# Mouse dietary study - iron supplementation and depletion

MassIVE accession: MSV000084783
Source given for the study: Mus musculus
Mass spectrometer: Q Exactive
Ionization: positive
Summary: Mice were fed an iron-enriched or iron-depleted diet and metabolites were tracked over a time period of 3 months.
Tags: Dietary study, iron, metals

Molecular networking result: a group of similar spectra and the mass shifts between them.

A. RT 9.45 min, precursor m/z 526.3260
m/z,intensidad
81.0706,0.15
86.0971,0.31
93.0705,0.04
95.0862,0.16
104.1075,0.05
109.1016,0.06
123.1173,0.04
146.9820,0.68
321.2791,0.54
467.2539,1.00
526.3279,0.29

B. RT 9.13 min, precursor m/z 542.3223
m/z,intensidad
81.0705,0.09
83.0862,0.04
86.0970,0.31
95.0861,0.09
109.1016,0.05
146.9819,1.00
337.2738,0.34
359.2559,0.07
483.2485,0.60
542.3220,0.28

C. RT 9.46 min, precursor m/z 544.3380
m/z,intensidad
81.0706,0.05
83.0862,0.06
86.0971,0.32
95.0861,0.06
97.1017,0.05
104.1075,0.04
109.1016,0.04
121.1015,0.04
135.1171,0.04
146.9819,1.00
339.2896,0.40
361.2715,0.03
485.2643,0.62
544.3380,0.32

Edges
B to C: +2.0157, +H2
A to B: +15.9962, +O

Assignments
B: C26H50NNaO7P+; most likely C26H50NO7P as [M+Na]+. No structure assigned. Class: Glycerophospholipids.
C: Fragments: 485.2643 C23H43NaO7P+, 146.9819 C2H5NaO4P+, 95.0861 C7H11+, 86.0971 C5H12N+, 83.0862 C6H11+, 81.0706 C6H9+. The ion is C26H52NNaO7P+. Class: Glycerophospholipids.
A: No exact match. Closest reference: LPC 18:1 ([M+Na]+ 544.3374), shifted by -18.0106 (-H2O). That gives C26H50NNaO6P+. The scaffold is a hypothesis.
